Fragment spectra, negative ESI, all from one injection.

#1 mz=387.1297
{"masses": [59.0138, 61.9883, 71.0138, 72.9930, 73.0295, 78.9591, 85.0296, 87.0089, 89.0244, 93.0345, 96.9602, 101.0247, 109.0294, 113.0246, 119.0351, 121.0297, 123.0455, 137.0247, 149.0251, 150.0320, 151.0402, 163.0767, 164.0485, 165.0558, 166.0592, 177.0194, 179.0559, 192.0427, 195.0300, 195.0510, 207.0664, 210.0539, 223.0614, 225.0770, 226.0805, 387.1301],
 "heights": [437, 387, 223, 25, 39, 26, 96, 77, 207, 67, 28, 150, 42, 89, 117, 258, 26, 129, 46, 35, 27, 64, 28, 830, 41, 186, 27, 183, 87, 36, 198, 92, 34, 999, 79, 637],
 "annotation": ["C2H3O2-", "", "C3H3O2-", "", "", "", "C4H5O2-", "C3H3O3-", "C3H5O3-", "C6H5O-", "", "C4H5O3-", "C6H5O2-", "C5H5O3-", "C4H7O4-", "C7H5O2-", "", "C7H5O3-", "C8H5O3-", "", "", "C10H11O2-", "", "C9H9O3-", "", "C9H5O4-", "", "C10H8O4-•", "C9H7O5-", "", "C11H11O4-", "", "", "C11H13O5-", "", "C17H23O10- precursor"]}
Annotation?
The ion is C17H23O10-. Estimated probability 1.00. Energy setting: 27.5.

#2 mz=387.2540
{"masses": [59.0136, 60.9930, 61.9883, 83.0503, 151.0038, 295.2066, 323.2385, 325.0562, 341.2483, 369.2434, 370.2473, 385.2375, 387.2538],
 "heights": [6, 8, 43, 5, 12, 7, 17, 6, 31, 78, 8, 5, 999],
 "annotation": ["C2H3O2-", "CHO3-", "", "C5H7O-", "", "C21H27O- (loss of C3H8O3)", "C23H31O- (loss of CH2O2 + H2O)", "", "C23H33O2- (loss of CH2O2)", "C24H33O3- (loss of H2O)", "", "", "C24H35O4- precursor"]}
Best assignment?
The ion is C24H35O4-. Estimated probability 1.00. Energy setting: 27.5.

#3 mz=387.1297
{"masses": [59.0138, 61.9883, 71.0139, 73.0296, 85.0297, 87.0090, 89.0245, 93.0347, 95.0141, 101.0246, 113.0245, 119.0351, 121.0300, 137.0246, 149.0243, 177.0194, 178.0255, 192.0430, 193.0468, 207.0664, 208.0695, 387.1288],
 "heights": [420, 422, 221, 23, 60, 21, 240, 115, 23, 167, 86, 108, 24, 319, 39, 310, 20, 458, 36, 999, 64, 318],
 "annotation": ["C2H3O2-", "", "C3H3O2-", "", "C4H5O2-", "", "C3H5O3-", "C6H5O-", "", "C4H5O3-", "C5H5O3-", "C4H7O4-", "", "C7H5O3-", "", "C9H5O4-", "", "C10H8O4-•", "", "C11H11O4-", "", "C17H23O10- precursor"]}
Which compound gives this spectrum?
The ion is C17H23O10-. Estimated probability 1.00. Energy setting: 27.5.

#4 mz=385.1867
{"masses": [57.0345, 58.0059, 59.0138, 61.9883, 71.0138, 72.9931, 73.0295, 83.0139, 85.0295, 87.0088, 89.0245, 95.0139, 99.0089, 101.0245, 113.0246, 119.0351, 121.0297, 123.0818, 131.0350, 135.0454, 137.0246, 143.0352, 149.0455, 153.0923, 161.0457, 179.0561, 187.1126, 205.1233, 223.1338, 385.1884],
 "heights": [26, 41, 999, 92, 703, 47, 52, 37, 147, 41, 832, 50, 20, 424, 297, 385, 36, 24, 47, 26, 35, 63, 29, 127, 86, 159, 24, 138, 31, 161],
 "annotation": ["", "", "C2H3O2-", "", "C3H3O2-", "C2HO3-", "C3H5O2-", "", "C4H5O2-", "C3H3O3-", "C3H5O3-", "C5H3O2-", "", "C4H5O3-", "C5H5O3-", "C4H7O4-", "", "", "C5H7O4-", "", "", "C6H7O4-", "", "C9H13O2-", "C6H9O5-", "C6H11O6-", "", "C13H17O2-", "", "C19H29O8- precursor"]}
Annotation?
Likely formula C19H30O8 ([M-H]-, ion C19H29O8-). Estimated probability 0.99. Energy setting: 27.5.

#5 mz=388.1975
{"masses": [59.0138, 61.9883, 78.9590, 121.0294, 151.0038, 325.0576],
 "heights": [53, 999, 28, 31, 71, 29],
 "annotation": ["C2H3O2-", "", "", "", "", ""]}
Annotation?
Tentative composition C18H30NO8-. Estimated probability 0.53. Energy setting: 27.5.

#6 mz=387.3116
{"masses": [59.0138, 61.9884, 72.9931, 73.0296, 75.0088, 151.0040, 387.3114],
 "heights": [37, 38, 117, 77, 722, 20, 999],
 "annotation": ["C2H3O2-", "", "C2HO3-", "C3H5O2-", "C2H3O3-", "", "C22H43O5- precursor"]}
Annotation?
Likely formula C22H44O5 ([M-H]-, ion C22H43O5-). Estimated probability 0.98. Energy setting: 27.5.
Chance of each structure for C22H44O5 [M-H]-: 0.08 2-[2-(2-hexadecoxyethoxy)ethoxy]acetic acid, CCCCCCCCCCCCCCCCOCCOCCOCC(=O)O | 0.05 CCCCCCCCCCCCCCCCCC(O)CC(O)C(O)C(=O)O (in silico) | 0.87 not listed

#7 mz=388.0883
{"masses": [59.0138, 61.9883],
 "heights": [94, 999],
 "annotation": ["C2H3O2-", ""]}
What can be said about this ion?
Tentative composition C15H18NO11-. Estimated probability 0.59. Energy setting: 27.5.

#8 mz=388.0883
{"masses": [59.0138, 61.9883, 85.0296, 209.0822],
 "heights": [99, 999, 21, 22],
 "annotation": ["C2H3O2-", "", "", ""]}
What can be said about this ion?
Tentative composition C15H18NO11-. Estimated probability 0.59. Energy setting: 27.5.
